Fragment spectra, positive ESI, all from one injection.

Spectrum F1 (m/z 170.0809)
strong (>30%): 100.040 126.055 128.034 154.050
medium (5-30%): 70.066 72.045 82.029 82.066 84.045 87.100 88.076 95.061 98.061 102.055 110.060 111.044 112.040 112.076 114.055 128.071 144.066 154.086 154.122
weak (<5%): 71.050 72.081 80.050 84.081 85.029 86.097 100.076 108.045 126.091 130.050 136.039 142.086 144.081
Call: Composition C8H12NO3+; not identified further. Estimated probability 0.99. It comes off at 221 s.
Peak assignments: m/z 154.050 C7H8NO3+ | m/z 144.066 C6H10NO3+ | m/z 142.086 C7H12NO2+ | m/z 136.039 C7H6NO2+ | m/z 130.050 C5H8NO3+ | m/z 128.071 C6H10NO2+ | m/z 128.034 C5H6NO3+ | m/z 126.091 C7H12NO+ | m/z 126.055 C6H8NO2+ | m/z 114.055 C5H8NO2+ | m/z 112.076 C6H10NO+ | m/z 112.040 C5H6NO2+ | m/z 111.044 C6H7O2+ | m/z 110.060 C6H8NO+ | m/z 108.045 C6H6NO+ | m/z 102.055 C4H8NO2+ | m/z 100.040 C4H6NO2+ | m/z 98.061 C5H8NO+ | m/z 88.076 C4H10NO+ | m/z 86.097 C5H12N+ | m/z 84.081 C5H10N+ | m/z 84.045 C4H6NO+ | m/z 82.066 C5H8N+ | m/z 82.029 C4H4NO+ | m/z 80.050 C5H6N+ | m/z 72.045 C3H6NO+ | m/z 70.066 C4H8N+

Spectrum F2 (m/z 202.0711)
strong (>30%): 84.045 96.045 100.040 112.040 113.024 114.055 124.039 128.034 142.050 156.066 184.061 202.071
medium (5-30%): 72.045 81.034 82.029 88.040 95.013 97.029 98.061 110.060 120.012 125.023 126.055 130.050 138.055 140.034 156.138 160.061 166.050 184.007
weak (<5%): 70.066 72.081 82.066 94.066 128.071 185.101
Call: Composition C8H12NO5+; not identified further. Estimated probability 1.00. It comes off at 224 s.
Peak assignments: m/z 202.071 C8H12NO5+ (precursor) | m/z 184.061 C8H10NO4+ | m/z 166.050 C8H8NO3+ | m/z 160.061 C6H10NO4+ | m/z 156.066 C7H10NO3+ | m/z 142.050 C6H8NO3+ | m/z 140.034 C6H6NO3+ | m/z 138.055 C7H8NO2+ | m/z 130.050 C5H8NO3+ | m/z 128.071 C6H10NO2+ | m/z 128.034 C5H6NO3+ | m/z 126.055 C6H8NO2+ | m/z 125.023 C6H5O3+ | m/z 124.039 C6H6NO2+ | m/z 114.055 C5H8NO2+ | m/z 113.024 C5H5O3+ | m/z 112.040 C5H6NO2+ | m/z 110.060 C6H8NO+ | m/z 100.040 C4H6NO2+ | m/z 98.061 C5H8NO+ | m/z 97.029 C5H5O2+ | m/z 96.045 C5H6NO+ | m/z 95.013 C5H3O2+ | m/z 94.066 C6H8N+ | m/z 88.040 C3H6NO2+ | m/z 84.045 C4H6NO+ | m/z 82.029 C4H4NO+ | m/z 81.034 C5H5O+ | m/z 72.045 C3H6NO+ | m/z 70.066 C4H8N+

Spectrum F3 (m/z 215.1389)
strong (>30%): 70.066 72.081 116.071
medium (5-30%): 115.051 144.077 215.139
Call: C10H18N2O3, [M+H]+: Valylproline or an isomer (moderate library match). CC(C)C(N)C(=O)N1CCCC1C(=O)O. It comes off at 226 s.
Peak assignments: m/z 215.139 C10H19N2O3+ (precursor) | m/z 116.071 C5H10NO2+ | m/z 72.081 C4H10N+ | m/z 70.066 C4H8N+

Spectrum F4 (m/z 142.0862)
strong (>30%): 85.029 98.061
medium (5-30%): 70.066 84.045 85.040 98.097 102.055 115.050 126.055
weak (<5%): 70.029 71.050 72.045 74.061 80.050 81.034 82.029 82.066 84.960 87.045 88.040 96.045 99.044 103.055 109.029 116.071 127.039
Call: Composition C7H12NO2+; not identified further. Estimated probability 0.94. It comes off at 227 s.
Peak assignments: m/z 126.055 C6H8NO2+ | m/z 102.055 C4H8NO2+ | m/z 99.044 C5H7O2+ | m/z 98.097 C6H12N+ | m/z 98.061 C5H8NO+ | m/z 85.029 C4H5O2+ | m/z 84.045 C4H6NO+ | m/z 70.066 C4H8N+

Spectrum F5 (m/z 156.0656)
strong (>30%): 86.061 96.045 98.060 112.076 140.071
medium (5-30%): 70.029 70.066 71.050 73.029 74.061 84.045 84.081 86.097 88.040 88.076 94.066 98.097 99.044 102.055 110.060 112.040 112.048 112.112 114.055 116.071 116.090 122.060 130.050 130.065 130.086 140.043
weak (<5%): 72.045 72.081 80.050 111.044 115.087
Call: Composition C7H10NO3+; not identified further. Estimated probability 1.00. It comes off at 235 s.
Peak assignments: m/z 130.050 C5H8NO3+ | m/z 114.055 C5H8NO2+ | m/z 112.076 C6H10NO+ | m/z 112.040 C5H6NO2+ | m/z 111.044 C6H7O2+ | m/z 110.060 C6H8NO+ | m/z 102.055 C4H8NO2+ | m/z 99.044 C5H7O2+ | m/z 98.060 C5H8NO+ | m/z 96.045 C5H6NO+ | m/z 94.066 C6H8N+ | m/z 88.040 C3H6NO2+ | m/z 86.061 C4H8NO+ | m/z 84.081 C5H10N+ | m/z 84.045 C4H6NO+ | m/z 74.061 C3H8NO+ | m/z 73.029 C3H5O2+ | m/z 71.050 C4H7O+ | m/z 70.066 C4H8N+ | m/z 70.029 C3H4NO+

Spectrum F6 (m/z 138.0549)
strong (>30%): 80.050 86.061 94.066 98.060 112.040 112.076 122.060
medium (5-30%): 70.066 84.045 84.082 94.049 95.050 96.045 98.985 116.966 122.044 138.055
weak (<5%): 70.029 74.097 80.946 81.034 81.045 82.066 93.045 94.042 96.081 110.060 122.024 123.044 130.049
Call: Composition C7H8NO2+; not identified further. Estimated probability 0.94. It comes off at 237 s.
Peak assignments: m/z 138.055 C7H8NO2+ (precursor) | m/z 112.040 C5H6NO2+ | m/z 96.045 C5H6NO+ | m/z 94.066 C6H8N+ | m/z 84.045 C4H6NO+ | m/z 80.050 C5H6N+ | m/z 70.029 C3H4NO+

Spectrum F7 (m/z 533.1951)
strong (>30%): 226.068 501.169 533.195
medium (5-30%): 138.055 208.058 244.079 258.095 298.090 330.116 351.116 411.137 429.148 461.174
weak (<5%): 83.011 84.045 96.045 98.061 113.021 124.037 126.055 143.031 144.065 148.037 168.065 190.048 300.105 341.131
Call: C20H34N2NaO13+; most likely C20H34N2O13 as [M+Na]+. No structure assigned. Estimated probability 0.99. It comes off at 238 s.
Peak assignments: m/z 533.195 C20H34N2NaO13+ (precursor) | m/z 501.169 C19H30N2NaO12+ | m/z 461.174 C17H30N2NaO11+ | m/z 429.148 C16H26N2NaO10+ | m/z 411.137 C16H24N2NaO9+ | m/z 351.116 C14H20N2NaO7+ | m/z 330.116 C12H21NNaO8+ | m/z 300.105 C11H19NNaO7+ | m/z 298.090 C11H17NNaO7+ | m/z 258.095 C9H17NNaO6+ | m/z 244.079 C8H15NNaO6+ | m/z 226.068 C8H13NNaO5+ | m/z 208.058 C8H11NNaO4+ | m/z 148.037 C6H7NNaO2+ | m/z 144.065 C6H10NO3+ | m/z 143.031 C4H8NaO4+ | m/z 138.055 C7H8NO2+ | m/z 126.055 C6H8NO2+ | m/z 113.021 C3H6NaO3+ | m/z 96.045 C5H6NO+ | m/z 83.011 C2H4NaO2+
Chance of each structure for C20H34N2O13 [M+Na]+: COC1OC(CO)C(OC2OC(CO)C(O)C(O)C2NC(C)=O)C(OC(C)C(=O)O)C1NC(C)=O (in silico): 0.18 | other: 0.82

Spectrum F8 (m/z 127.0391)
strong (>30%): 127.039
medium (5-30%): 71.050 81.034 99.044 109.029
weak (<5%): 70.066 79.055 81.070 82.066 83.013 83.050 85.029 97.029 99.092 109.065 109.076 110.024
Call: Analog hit: 3,4-dihydroxyphenylglycol | OCC(O)c1ccc(O)c(O)c1 | [M+H-H2O]+ | delta -26.0157 | -C2H2. 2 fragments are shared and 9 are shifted. Ion formula C6H7O3+. The formula is firmer than the structure. It comes off at 240 s.
Peak assignments: m/z 127.039 C6H7O3+ (precursor) | m/z 109.029 C6H5O2+ | m/z 99.044 C5H7O2+ | m/z 97.029 C5H5O2+ | m/z 85.029 C4H5O2+ | m/z 83.050 C5H7O+ | m/z 83.013 C4H3O2+ | m/z 81.034 C5H5O+ | m/z 71.050 C4H7O+

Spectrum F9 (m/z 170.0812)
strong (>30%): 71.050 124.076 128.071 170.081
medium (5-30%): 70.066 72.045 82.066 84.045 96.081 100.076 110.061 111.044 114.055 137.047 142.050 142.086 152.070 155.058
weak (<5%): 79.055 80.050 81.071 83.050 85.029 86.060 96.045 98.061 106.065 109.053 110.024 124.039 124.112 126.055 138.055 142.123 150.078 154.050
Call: Composition C8H12NO3+; not identified further. Estimated probability 0.99. It comes off at 246 s.
Peak assignments: m/z 170.081 C8H12NO3+ (precursor) | m/z 155.058 C7H9NO3+• | m/z 154.050 C7H8NO3+ | m/z 152.070 C8H10NO2+ | m/z 142.086 C7H12NO2+ | m/z 142.050 C6H8NO3+ | m/z 138.055 C7H8NO2+ | m/z 137.047 C7H7NO2+• | m/z 128.071 C6H10NO2+ | m/z 126.055 C6H8NO2+ | m/z 124.076 C7H10NO+ | m/z 124.039 C6H6NO2+ | m/z 114.055 C5H8NO2+ | m/z 111.044 C6H7O2+ | m/z 110.061 C6H8NO+ | m/z 110.024 C5H4NO2+ | m/z 106.065 C7H8N+ | m/z 100.076 C5H10NO+ | m/z 98.061 C5H8NO+ | m/z 96.081 C6H10N+ | m/z 96.045 C5H6NO+ | m/z 86.060 C4H8NO+ | m/z 85.029 C4H5O2+ | m/z 84.045 C4H6NO+ | m/z 83.050 C5H7O+ | m/z 82.066 C5H8N+ | m/z 81.071 C6H9+ | m/z 80.050 C5H6N+ | m/z 72.045 C3H6NO+ | m/z 71.050 C4H7O+ | m/z 70.066 C4H8N+

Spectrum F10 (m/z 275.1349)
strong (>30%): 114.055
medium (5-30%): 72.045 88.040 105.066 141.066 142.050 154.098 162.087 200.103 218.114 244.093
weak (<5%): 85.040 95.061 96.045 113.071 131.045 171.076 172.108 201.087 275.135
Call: C10H19N4O5+; most likely C10H18N4O5 as [M+H]+. No structure assigned. Estimated probability 0.99. It comes off at 246 s.
Peak assignments: m/z 275.135 C10H19N4O5+ (precursor) | m/z 244.093 C9H14N3O5+ | m/z 218.114 C8H16N3O4+ | m/z 201.087 C8H13N2O4+ | m/z 200.103 C8H14N3O3+ | m/z 171.076 C7H11N2O3+ | m/z 162.087 C5H12N3O3+ | m/z 154.098 C7H12N3O+ | m/z 142.050 C6H8NO3+ | m/z 141.066 C6H9N2O2+ | m/z 114.055 C5H8NO2+ | m/z 105.066 C3H9N2O2+ | m/z 88.040 C3H6NO2+ | m/z 72.045 C3H6NO+

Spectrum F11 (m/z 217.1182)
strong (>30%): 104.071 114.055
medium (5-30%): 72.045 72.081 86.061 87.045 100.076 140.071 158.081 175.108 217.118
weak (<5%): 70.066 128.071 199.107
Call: C9H17N2O4+; most likely C9H16N2O4 as [M+H]+. No structure assigned. Estimated probability 0.98. It comes off at 250 s.
Peak assignments: m/z 217.118 C9H17N2O4+ (precursor) | m/z 199.107 C9H15N2O3+ | m/z 175.108 C7H15N2O3+ | m/z 158.081 C7H12NO3+ | m/z 140.071 C7H10NO2+ | m/z 114.055 C5H8NO2+ | m/z 104.071 C4H10NO2+ | m/z 100.076 C5H10NO+ | m/z 87.045 C4H7O2+ | m/z 86.061 C4H8NO+ | m/z 72.081 C4H10N+ | m/z 72.045 C3H6NO+
Chance of each structure for C9H16N2O4 [M+H]+: 4-(3-acetamidopropanoylamino)butanoic acid, CC(=O)NCCC(=O)NCCCC(=O)O (in silico): 0.16 | 4-(2-acetamidopropanoylamino)butanoic acid, CC(=O)NC(C)C(=O)NCCCC(=O)O: 0.05 | other: 0.79

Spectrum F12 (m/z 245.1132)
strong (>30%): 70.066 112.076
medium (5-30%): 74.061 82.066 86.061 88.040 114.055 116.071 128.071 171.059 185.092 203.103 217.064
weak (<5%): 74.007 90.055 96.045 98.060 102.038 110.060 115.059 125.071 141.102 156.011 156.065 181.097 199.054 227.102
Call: C10H17N2O5+; most likely C10H16N2O5 as [M+H]+. No structure assigned. Class: Carboxylic acids and derivatives. Estimated probability 0.96. It comes off at 261 s.
Peak assignments: m/z 203.103 C8H15N2O4+ | m/z 185.092 C8H13N2O3+ | m/z 181.097 C9H13N2O2+ | m/z 128.071 C6H10NO2+ | m/z 116.071 C5H10NO2+ | m/z 114.055 C5H8NO2+ | m/z 112.076 C6H10NO+ | m/z 90.055 C3H8NO2+ | m/z 88.040 C3H6NO2+ | m/z 86.061 C4H8NO+ | m/z 82.066 C5H8N+ | m/z 74.061 C3H8NO+ | m/z 70.066 C4H8N+
Chance of each structure for C10H16N2O5 [M+H]+: CC(=O)N1CCCC1C(=O)NC(CO)C(=O)O (in silico): 0.09 | Prolylglutamic acid, O=C(O)CCC(NC(=O)C1CCCN1)C(=O)O: 0.03 | other: 0.88

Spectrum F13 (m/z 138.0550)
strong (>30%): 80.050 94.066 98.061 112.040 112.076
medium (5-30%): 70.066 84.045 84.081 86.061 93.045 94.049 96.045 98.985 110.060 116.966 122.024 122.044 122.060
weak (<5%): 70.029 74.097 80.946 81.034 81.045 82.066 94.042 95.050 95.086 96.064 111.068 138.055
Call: Composition C7H8NO2+; not identified further. Estimated probability 0.94. It comes off at 262 s.
Peak assignments: m/z 138.055 C7H8NO2+ (precursor) | m/z 122.024 C6H4NO2+ | m/z 112.040 C5H6NO2+ | m/z 110.060 C6H8NO+ | m/z 96.045 C5H6NO+ | m/z 94.066 C6H8N+ | m/z 84.045 C4H6NO+ | m/z 81.034 C5H5O+ | m/z 80.050 C5H6N+

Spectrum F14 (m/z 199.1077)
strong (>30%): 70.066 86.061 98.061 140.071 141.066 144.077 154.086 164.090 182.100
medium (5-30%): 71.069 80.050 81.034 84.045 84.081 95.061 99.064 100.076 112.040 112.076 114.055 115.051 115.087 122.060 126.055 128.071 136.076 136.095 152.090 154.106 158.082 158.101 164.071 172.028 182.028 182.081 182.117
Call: Composition C9H15N2O3+; not identified further. Estimated probability 0.99. It comes off at 265 s.
Peak assignments: m/z 182.081 C9H12NO3+ | m/z 164.071 C9H10NO2+ | m/z 158.082 C7H12NO3+ | m/z 154.086 C8H12NO2+ | m/z 141.066 C6H9N2O2+ | m/z 140.071 C7H10NO2+ | m/z 136.076 C8H10NO+ | m/z 128.071 C6H10NO2+ | m/z 126.055 C6H8NO2+ | m/z 122.060 C7H8NO+ | m/z 115.087 C5H11N2O+ | m/z 115.051 C4H7N2O2+ | m/z 114.055 C5H8NO2+ | m/z 112.076 C6H10NO+ | m/z 112.040 C5H6NO2+ | m/z 100.076 C5H10NO+ | m/z 98.061 C5H8NO+ | m/z 95.061 C5H7N2+ | m/z 86.061 C4H8NO+ | m/z 84.081 C5H10N+ | m/z 84.045 C4H6NO+ | m/z 81.034 C5H5O+ | m/z 80.050 C5H6N+ | m/z 70.066 C4H8N+

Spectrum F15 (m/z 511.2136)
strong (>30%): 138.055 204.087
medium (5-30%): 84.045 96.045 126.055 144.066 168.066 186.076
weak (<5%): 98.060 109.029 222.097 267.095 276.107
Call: Composition C20H35N2O13+; not identified further. Estimated probability 1.00. It comes off at 270 s.
Peak assignments: m/z 276.107 C11H18NO7+ | m/z 204.087 C8H14NO5+ | m/z 186.076 C8H12NO4+ | m/z 168.066 C8H10NO3+ | m/z 144.066 C6H10NO3+ | m/z 138.055 C7H8NO2+ | m/z 126.055 C6H8NO2+ | m/z 98.060 C5H8NO+ | m/z 96.045 C5H6NO+ | m/z 84.045 C4H6NO+

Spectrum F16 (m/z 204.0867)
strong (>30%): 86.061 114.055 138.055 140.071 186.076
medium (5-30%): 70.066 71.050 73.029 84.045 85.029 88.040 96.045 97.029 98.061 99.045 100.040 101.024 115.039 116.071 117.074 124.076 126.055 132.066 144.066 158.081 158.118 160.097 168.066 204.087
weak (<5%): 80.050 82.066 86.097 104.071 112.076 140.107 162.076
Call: Composition C8H14NO5+; not identified further. Estimated probability 1.00. Possibly an in-source product of F15. It comes off at 272 s.
Peak assignments: m/z 204.087 C8H14NO5+ (precursor) | m/z 186.076 C8H12NO4+ | m/z 168.066 C8H10NO3+ | m/z 162.076 C6H12NO4+ | m/z 160.097 C7H14NO3+ | m/z 158.081 C7H12NO3+ | m/z 144.066 C6H10NO3+ | m/z 140.071 C7H10NO2+ | m/z 138.055 C7H8NO2+ | m/z 132.066 C5H10NO3+ | m/z 126.055 C6H8NO2+ | m/z 124.076 C7H10NO+ | m/z 116.071 C5H10NO2+ | m/z 115.039 C5H7O3+ | m/z 114.055 C5H8NO2+ | m/z 112.076 C6H10NO+ | m/z 101.024 C4H5O3+ | m/z 100.040 C4H6NO2+ | m/z 99.045 C5H7O2+ | m/z 98.061 C5H8NO+ | m/z 97.029 C5H5O2+ | m/z 96.045 C5H6NO+ | m/z 88.040 C3H6NO2+ | m/z 86.061 C4H8NO+ | m/z 85.029 C4H5O2+ | m/z 84.045 C4H6NO+ | m/z 82.066 C5H8N+ | m/z 73.029 C3H5O2+ | m/z 71.050 C4H7O+ | m/z 70.066 C4H8N+

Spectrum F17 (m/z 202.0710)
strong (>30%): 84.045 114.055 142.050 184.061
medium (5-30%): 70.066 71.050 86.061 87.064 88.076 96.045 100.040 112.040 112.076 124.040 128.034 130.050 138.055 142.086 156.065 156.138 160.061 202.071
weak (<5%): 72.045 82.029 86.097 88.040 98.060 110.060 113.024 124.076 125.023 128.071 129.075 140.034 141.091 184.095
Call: C8H12NO5+; most likely C8H11NO5 as [M+H]+. No structure assigned. Estimated probability 0.77. It comes off at 276 s.
Peak assignments: m/z 202.071 C8H12NO5+ (precursor) | m/z 184.061 C8H10NO4+ | m/z 160.061 C6H10NO4+ | m/z 156.065 C7H10NO3+ | m/z 142.050 C6H8NO3+ | m/z 140.034 C6H6NO3+ | m/z 138.055 C7H8NO2+ | m/z 130.050 C5H8NO3+ | m/z 128.034 C5H6NO3+ | m/z 124.040 C6H6NO2+ | m/z 114.055 C5H8NO2+ | m/z 112.076 C6H10NO+ | m/z 112.040 C5H6NO2+ | m/z 100.040 C4H6NO2+ | m/z 98.060 C5H8NO+ | m/z 96.045 C5H6NO+ | m/z 88.076 C4H10NO+ | m/z 86.061 C4H8NO+ | m/z 84.045 C4H6NO+ | m/z 72.045 C3H6NO+ | m/z 71.050 C4H7O+ | m/z 70.066 C4H8N+

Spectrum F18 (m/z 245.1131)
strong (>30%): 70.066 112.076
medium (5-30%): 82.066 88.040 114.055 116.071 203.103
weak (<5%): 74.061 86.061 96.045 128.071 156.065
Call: C10H17N2O5+; most likely C10H16N2O5 as [M+H]+. No structure assigned. Class: Carboxylic acids and derivatives. Estimated probability 0.98. It comes off at 288 s.
Peak assignments: m/z 203.103 C8H15N2O4+ | m/z 116.071 C5H10NO2+ | m/z 114.055 C5H8NO2+ | m/z 112.076 C6H10NO+ | m/z 88.040 C3H6NO2+ | m/z 86.061 C4H8NO+ | m/z 82.066 C5H8N+ | m/z 70.066 C4H8N+
Chance of each structure for C10H16N2O5 [M+H]+: CC(=O)N1CCCC1C(=O)NC(CO)C(=O)O (in silico): 0.09 | Prolylglutamic acid, O=C(O)CCC(NC(=O)C1CCCN1)C(=O)O: 0.03 | other: 0.88

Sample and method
Sample origin: Streptomyces clavuligerus
Mass spectrometer: Q Exactive
Extract: methanol
Genotype: nocE overexpression
Dataset: Comparative genomics metabolomics analysis of Streptomyces species
